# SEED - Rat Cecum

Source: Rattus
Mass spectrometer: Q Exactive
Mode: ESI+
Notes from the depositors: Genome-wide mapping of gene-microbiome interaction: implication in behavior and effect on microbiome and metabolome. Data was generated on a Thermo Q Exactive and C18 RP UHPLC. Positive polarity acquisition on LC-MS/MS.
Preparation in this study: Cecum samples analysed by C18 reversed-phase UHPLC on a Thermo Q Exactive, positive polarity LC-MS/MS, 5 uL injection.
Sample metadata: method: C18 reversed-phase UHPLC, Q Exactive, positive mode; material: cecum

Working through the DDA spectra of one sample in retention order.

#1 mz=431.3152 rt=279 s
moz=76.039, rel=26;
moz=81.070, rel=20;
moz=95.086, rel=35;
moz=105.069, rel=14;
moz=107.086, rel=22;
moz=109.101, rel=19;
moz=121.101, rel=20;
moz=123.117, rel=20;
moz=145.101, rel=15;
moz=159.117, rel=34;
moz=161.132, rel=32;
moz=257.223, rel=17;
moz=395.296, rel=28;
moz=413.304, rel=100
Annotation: Ion formula C27H43O4+; adduct and structure open. Class: Steroids and steroid derivatives.
Peak assignments: 413.304 C27H41O3+ loss of H2O; 161.132 C12H17+; 159.117 C12H15+; 145.101 C11H13+; 123.117 C9H15+; 121.101 C9H13+; 109.101 C8H13+; 107.086 C8H11+; 105.069 C8H9+; 95.086 C7H11+; 81.070 C6H9+

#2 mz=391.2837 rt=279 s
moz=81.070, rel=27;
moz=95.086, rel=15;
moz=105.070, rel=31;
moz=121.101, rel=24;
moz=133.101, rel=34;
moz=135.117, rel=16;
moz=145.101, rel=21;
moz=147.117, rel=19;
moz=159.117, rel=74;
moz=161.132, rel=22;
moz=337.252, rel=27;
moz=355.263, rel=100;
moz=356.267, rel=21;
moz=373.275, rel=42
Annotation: Ion formula C24H39O4+; adduct and structure open.
Peak assignments: 373.275 C24H37O3+ loss of H2O; 355.263 C24H35O2+ loss of 2 H2O; 337.252 C24H33O+ loss of 3 H2O; 161.132 C12H17+; 159.117 C12H15+; 147.117 C11H15+; 145.101 C11H13+; 135.117 C10H15+; 133.101 C10H13+; 121.101 C9H13+; 105.070 C8H9+; 95.086 C7H11+; 81.070 C6H9+

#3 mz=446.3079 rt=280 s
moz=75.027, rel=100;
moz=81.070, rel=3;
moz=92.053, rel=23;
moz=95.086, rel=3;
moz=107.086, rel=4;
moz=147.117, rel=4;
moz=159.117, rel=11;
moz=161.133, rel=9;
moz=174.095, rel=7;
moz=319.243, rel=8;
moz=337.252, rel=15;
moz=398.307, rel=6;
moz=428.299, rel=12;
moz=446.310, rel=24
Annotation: Best ion formula, uncertain: C27H44NO2S+.
Peak assignments: 446.310 C27H44NO2S+ precursor; 428.299 C27H42NOS+ loss of H2O; 337.252 C24H33O+ loss of C3H11NOS; 319.243 C24H31+ loss of C3H13NO2S; 174.095 C8H16NOS+; 161.133 C12H17+; 159.117 C12H15+; 92.053 C3H10NS+; 75.027 C3H7S+
Possible structures (probability): CSCCNC(=O)CCC(C)C1CCC2C3C(O)C(O)C4CC(O)CCC4(C)C3CCC12C as [M+H-2H2O]+ 0.17; CSCCNC(=O)CCC(C)C1CCC2C3C(O)CC4CC(=O)CCC4(C)C3CCC12C as [M+H-H2O]+ (in silico) 0.06; something else 0.77

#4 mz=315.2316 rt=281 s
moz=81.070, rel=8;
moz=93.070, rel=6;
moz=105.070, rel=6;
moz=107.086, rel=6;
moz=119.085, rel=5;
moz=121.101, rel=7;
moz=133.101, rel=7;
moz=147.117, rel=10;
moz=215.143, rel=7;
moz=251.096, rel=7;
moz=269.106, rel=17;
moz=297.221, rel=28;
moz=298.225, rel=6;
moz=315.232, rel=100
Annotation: Ion formula C21H31O2+; adduct and structure open.
Peak assignments: 315.232 C21H31O2+ precursor; 297.221 C21H29O+ loss of H2O; 215.143 C15H19O+ loss of C6H12O; 147.117 C11H15+ loss of C10H16O2; 133.101 C10H13+ loss of C11H18O2; 121.101 C9H13+ loss of C12H18O2; 119.085 C9H11+ loss of C12H20O2; 107.086 C8H11+; 105.070 C8H9+; 93.070 C7H9+; 81.070 C6H9+
Possible structures (probability): 5beta-dihydrodeoxycorticosterone, CC12CCC(=O)CC1CCC1C2CCC2(C)C(C(=O)CO)CCC12 as [M+H-H2O]+ 0.30; 16-Dehydropregnenolone, CC(=O)C1=CCC2C3CC=C4CC(O)CCC4(C)C3CCC12C as [M+H]+ 0.19; CC=C1CCC2C3CC(=O)C4CC(=O)CCC4(C)C3CCC12C as [M+H]+ 0.09; 3alpha-Hydroxytibolone, C#CC1(O)CCC2C3C(C)CC4=C(CCC(O)C4)C3CCC21C as [M+H]+ 0.05; something else 0.37

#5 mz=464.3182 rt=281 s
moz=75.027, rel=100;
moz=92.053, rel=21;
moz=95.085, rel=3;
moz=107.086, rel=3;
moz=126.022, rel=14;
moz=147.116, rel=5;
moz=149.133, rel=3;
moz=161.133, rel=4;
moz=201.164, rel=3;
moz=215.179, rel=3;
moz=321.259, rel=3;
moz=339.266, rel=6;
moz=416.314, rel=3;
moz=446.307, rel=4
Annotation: Best ion formula, uncertain: C27H46NO3S+.
Peak assignments: 147.116 C11H15+; 126.022 C2H8NO3S+; 92.053 C3H10NS+; 75.027 C3H7S+

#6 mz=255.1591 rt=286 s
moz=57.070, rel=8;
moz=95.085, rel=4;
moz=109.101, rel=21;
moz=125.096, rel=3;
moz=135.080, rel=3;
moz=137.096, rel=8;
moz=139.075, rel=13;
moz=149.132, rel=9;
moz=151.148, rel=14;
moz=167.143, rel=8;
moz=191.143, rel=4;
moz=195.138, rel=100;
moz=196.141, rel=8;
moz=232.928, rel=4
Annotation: Ion C14H23O4+, likely [M+H]+ of C14H22O4; structure open.
Peak assignments: 195.138 C12H19O2+ loss of C2H4O2; 191.143 C13H19O+ loss of CH2O2 + H2O; 167.143 C11H19O+ loss of C3H4O3; 151.148 C11H19+ loss of C3H4O4; 149.132 C11H17+ loss of C3H6O4; 139.075 C8H11O2+ loss of C6H12O2; 137.096 C9H13O+ loss of C5H10O3; 109.101 C8H13+ loss of C6H10O4; 57.070 C4H9+ loss of C10H14O4

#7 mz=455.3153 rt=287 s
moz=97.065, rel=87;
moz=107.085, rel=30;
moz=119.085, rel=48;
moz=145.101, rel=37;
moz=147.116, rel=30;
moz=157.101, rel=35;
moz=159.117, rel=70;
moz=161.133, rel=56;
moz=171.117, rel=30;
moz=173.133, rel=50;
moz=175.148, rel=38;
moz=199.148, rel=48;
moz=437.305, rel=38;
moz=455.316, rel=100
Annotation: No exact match. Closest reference: enoxolone, CC1(C(=O)O)CCC2(C)CCC3(C)C(=CC(=O)C4C5(C)CCC(O)C(C)(C)C5CCC43C)C2C1 ([M+H-H2O]+ 453.3363), shifted by +1.9793 (+O -CH2). 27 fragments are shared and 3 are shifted. That gives C29H43O4+. The scaffold is a hypothesis.
Peak assignments: 455.316 C29H43O4+ precursor; 437.305 C29H41O3+ loss of H2O; 199.148 C15H19+; 175.148 C13H19+; 173.133 C13H17+; 171.117 C13H15+; 161.133 C12H17+; 159.117 C12H15+; 157.101 C12H13+; 147.116 C11H15+; 145.101 C11H13+; 119.085 C9H11+; 107.085 C8H11+; 97.065 C6H9O+

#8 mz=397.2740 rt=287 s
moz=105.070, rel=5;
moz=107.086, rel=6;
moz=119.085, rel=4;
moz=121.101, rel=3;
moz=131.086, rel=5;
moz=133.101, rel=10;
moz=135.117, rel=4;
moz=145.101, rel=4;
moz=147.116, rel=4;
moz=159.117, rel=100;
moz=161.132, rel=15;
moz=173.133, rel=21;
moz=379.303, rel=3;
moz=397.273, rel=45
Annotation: Best ion formula, uncertain: C26H37O3+.
Peak assignments: 397.273 C26H37O3+ precursor; 173.133 C13H17+; 161.132 C12H17+; 159.117 C12H15+; 145.101 C11H13+; 133.101 C10H13+; 131.086 C10H11+; 107.086 C8H11+; 105.070 C8H9+

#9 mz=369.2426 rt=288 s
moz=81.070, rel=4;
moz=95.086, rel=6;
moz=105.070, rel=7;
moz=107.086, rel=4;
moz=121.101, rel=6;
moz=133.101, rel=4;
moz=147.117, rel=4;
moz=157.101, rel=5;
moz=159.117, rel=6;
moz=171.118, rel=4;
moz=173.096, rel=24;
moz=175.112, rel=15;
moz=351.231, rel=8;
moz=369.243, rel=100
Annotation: Ion formula C24H33O3+; adduct and structure open.
Peak assignments: 369.243 C24H33O3+ precursor; 351.231 C24H31O2+ loss of H2O; 175.112 C12H15O+ loss of C12H18O2; 173.096 C12H13O+ loss of C12H20O2; 171.118 C13H15+ loss of C11H18O3; 159.117 C12H15+; 157.101 C12H13+; 147.117 C11H15+; 133.101 C10H13+; 121.101 C9H13+; 107.086 C8H11+; 105.070 C8H9+; 95.086 C7H11+; 81.070 C6H9+

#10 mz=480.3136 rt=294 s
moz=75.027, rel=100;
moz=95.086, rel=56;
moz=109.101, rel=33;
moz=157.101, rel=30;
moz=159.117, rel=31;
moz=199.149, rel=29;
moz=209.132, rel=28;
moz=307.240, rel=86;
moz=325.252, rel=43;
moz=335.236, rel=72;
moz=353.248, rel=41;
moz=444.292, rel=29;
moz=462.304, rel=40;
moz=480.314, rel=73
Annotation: Ion C27H46NO4S+, likely [M+H]+ of C27H45NO4S; structure open. Class: Steroids and steroid derivatives.
Peak assignments: 480.314 C27H46NO4S+ precursor; 462.304 C27H44NO3S+ loss of H2O; 444.292 C27H42NO2S+ loss of 2 H2O; 353.248 C24H33O2+ loss of C3H13NO2S; 335.236 C24H31O+ loss of C3H15NO3S; 325.252 C23H33O+ loss of C4H13NO3S; 209.132 C16H17+; 199.149 C15H19+; 159.117 C12H15+; 157.101 C12H13+; 109.101 C8H13+; 95.086 C7H11+; 75.027 C3H7S+
Possible structures for C27H45NO4S [M+H]+ (probability): CSCCNC(=O)C=CC(C)C1CCC2C3C(O)C(O)C4CC(O)CCC4(C)C3CCC12C (in silico) 0.11; CSCCNC(=O)CC=C(C)C1CCC2C3C(O)CC4CC(O)CCC4(C)C3CC(O)C12C (in silico) 0.04; something else 0.85

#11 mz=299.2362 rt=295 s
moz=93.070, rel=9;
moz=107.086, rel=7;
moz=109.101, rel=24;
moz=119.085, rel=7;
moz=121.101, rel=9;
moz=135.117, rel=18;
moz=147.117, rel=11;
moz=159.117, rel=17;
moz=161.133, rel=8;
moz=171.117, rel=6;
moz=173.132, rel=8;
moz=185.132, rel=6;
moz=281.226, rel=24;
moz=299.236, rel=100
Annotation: Ion formula C21H31O+; adduct and structure open. Class: Steroids and steroid derivatives.
Peak assignments: 299.236 C21H31O+ precursor; 281.226 C21H29+ loss of H2O; 185.132 C14H17+ loss of C7H14O; 173.132 C13H17+ loss of C8H14O; 171.117 C13H15+ loss of C8H16O; 161.133 C12H17+ loss of C9H14O; 159.117 C12H15+ loss of C9H16O; 147.117 C11H15+ loss of C10H16O; 135.117 C10H15+ loss of C11H16O; 121.101 C9H13+ loss of C12H18O; 119.085 C9H11+ loss of C12H20O; 109.101 C8H13+ loss of C13H18O; 107.086 C8H11+ loss of C13H20O; 93.070 C7H9+

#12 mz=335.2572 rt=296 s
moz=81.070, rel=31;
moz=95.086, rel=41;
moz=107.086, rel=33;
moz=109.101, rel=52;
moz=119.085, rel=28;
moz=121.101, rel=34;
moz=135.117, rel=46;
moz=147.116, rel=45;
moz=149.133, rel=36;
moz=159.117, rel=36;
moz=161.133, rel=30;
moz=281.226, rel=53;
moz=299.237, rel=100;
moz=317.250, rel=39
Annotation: Formula C21H34O3, ion [M+H]+. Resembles 11-Keto-pregnanediol (C1CC2(C)C(CCC3C4CCC(C(C)O)C4(C)CC(=O)C32)CC1O) but not peak for peak; possibly an isomer.
Peak assignments: 299.237 C21H31O+ loss of 2 H2O; 281.226 C21H29+ loss of 3 H2O; 161.133 C12H17+ loss of C9H18O3; 159.117 C12H15+ loss of C9H20O3; 149.133 C11H17+ loss of C10H18O3; 147.116 C11H15+ loss of C10H20O3; 135.117 C10H15+; 121.101 C9H13+; 119.085 C9H11+; 109.101 C8H13+; 107.086 C8H11+; 95.086 C7H11+
